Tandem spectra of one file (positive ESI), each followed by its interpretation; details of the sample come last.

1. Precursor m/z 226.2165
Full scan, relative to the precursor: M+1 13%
- 69.071 100 <C5H9+>
- 134.097 54
- 55.055 50 <C4H7+>
- 83.086 42 <C6H11+>
- 57.071 36 <C4H9+>
- 81.070 35 <C6H9+>
- 97.102 30 <C7H13+>
- 95.086 29 <C7H11+>
- 93.070 26 <C7H9+>
- 71.086 21 <C5H11+>
- 79.055 19 <C6H7+>
- 74.083 18
- 106.059 17
- 121.101 17 <C9H13+>
- 97.065 16 <C6H9O+>
- 71.094 16
- 71.105 15
- 132.991 15
- 222.968 14
- 170.078 14
- 71.098 14
Result: Composition C14H28NO+; not identified further. Confidence 0.98. Retention 983 s. CE 55.

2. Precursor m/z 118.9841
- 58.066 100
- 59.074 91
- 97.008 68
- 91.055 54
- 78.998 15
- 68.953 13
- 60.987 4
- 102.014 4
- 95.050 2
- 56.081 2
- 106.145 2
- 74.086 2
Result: No confident match or formula. Retention 1125 s. CE 55.

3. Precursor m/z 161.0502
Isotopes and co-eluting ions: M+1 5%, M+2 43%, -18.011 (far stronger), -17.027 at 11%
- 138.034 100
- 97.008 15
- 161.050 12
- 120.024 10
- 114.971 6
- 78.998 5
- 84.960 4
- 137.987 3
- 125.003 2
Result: Not annotated. Retention 1083 s. CE 55.

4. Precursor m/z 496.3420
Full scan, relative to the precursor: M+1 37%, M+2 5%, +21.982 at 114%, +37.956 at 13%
- 179.086 100 <C14H11+>
- 178.078 47 <C14H10+•>
- 212.237 19 <C14H30N+>
- 256.227 12
- 180.089 8
- 88.040 8 <C3H6NO2+>
- 57.071 5 <C4H9+>
- 71.086 3
- 202.237 3
- 58.066 3
Result: Composition C31H46NO4+; not identified further. Confidence 0.96. Retention 981 s. CE 55.

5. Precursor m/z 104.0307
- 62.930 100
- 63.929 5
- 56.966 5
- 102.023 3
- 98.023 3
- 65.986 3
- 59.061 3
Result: Unassigned. Retention 1004 s. CE 55.

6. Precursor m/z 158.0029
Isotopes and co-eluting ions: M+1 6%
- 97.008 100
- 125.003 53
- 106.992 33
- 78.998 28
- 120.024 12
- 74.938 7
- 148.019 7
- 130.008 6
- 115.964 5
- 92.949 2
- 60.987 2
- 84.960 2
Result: No confident match or formula. Retention 1008 s. CE 55.

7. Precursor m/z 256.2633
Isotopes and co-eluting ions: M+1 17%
- 55.055 100 <C4H7+>
- 88.040 88
- 57.071 70 <C4H9+>
- 84.081 50 <C5H10N+>
- 70.066 50 <C4H8N+>
- 69.071 47 <C5H9+>
- 115.964 45
- 83.086 28 <C6H11+>
- 71.086 27 <C5H11+>
- 228.895 21
- 81.071 21 <C6H9+>
- 67.055 18 <C5H7+>
- 256.263 18 <C16H34NO+ (precursor)>
- 95.086 15 <C7H11+>
- 56.050 12 <C3H6N+>
- 119.060 11
- 209.970 11
- 78.997 10
- 159.066 10
- 102.957 10
- 65.883 9
- 68.050 9 <C4H6N+>
- 79.041 8
Result: Composition C16H34NO+; not identified further. Confidence 0.99. Retention 987 s. CE 55.

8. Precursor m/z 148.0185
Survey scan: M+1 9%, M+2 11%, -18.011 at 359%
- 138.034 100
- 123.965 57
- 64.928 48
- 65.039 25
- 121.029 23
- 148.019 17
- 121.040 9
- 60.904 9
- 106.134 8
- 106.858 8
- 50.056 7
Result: Unknown. Retention 1033 s. CE 55.

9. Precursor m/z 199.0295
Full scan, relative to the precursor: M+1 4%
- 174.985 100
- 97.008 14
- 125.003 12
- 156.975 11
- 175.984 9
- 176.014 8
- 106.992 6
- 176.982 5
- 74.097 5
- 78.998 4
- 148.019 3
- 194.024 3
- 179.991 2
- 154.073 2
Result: Unknown. Retention 1118 s. CE 55.

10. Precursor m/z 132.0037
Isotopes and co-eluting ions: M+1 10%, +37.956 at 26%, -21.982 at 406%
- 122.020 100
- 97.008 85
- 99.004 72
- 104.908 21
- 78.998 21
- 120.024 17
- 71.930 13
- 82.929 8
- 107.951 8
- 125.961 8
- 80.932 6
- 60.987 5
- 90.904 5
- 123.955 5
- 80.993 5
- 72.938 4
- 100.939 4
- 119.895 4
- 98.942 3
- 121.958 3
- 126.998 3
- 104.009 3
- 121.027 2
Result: Not annotated. Retention 1027 s. CE 55.

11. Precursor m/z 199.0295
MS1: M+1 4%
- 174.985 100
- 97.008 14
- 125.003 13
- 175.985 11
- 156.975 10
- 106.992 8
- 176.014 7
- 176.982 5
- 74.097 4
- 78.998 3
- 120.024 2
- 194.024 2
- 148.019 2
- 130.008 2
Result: Unknown. Retention 1107 s. CE 55.

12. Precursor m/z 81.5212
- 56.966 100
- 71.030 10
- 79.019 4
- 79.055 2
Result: No annotation. Retention 1021 s. CE 55.

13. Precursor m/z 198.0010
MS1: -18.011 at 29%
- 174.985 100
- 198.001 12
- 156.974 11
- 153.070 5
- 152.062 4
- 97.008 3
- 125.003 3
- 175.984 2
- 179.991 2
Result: Unassigned. Retention 1097 s. CE 55.

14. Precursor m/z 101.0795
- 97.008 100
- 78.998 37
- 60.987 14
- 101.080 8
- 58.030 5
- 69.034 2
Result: No confident match or formula. Retention 1044 s. CE 55.

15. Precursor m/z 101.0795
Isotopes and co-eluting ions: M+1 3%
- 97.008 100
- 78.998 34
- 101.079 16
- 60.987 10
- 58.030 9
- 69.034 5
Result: No confident match or formula. Retention 1135 s. CE 55.

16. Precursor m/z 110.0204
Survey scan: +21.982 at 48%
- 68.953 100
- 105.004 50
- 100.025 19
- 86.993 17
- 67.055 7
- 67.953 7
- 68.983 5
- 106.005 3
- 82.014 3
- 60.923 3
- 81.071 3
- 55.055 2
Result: Unassigned. Retention 1092 s. CE 55.

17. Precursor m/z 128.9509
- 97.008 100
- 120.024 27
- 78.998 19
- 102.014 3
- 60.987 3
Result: Unassigned. Retention 1054 s. CE 55.

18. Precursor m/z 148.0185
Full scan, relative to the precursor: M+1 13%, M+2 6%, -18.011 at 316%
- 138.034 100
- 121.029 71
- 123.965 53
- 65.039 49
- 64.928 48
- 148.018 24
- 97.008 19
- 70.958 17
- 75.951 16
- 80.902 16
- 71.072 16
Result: Unknown. Retention 1075 s. CE 55.

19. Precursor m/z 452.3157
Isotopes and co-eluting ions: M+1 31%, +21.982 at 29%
- 179.086 100 <C14H11+>
- 178.078 48 <C14H10+•>
- 230.248 8 <C14H32NO+>
- 180.089 7
- 57.071 5 <C4H9+>
- 256.227 3
- 62.061 3
- 88.040 3
- 212.237 2
- 71.086 2
Result: Composition C29H42NO3+; not identified further. Class: Fluorenes. Confidence 0.94. Retention 981 s. CE 55.

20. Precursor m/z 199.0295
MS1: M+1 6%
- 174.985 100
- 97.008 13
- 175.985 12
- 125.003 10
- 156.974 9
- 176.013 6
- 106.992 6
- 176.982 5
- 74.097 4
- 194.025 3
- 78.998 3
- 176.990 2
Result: No annotation. Retention 1128 s. CE 55.

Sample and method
Species: Bacteroides thetaiotaomicron
MS platform: Thermo Q-Exactive HF
Preparation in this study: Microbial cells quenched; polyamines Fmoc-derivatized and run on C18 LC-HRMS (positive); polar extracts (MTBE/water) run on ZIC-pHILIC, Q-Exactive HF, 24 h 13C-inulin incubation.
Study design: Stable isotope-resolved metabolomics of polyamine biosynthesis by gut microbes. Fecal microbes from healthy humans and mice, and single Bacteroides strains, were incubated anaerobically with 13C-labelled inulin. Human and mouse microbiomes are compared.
Strain: ATCC 29148
Treatment: 13C-labelled inulin tracer
Method: Fmoc-derivatization-LC-HRMS
Time: 24 h
Material: microbial cells
Data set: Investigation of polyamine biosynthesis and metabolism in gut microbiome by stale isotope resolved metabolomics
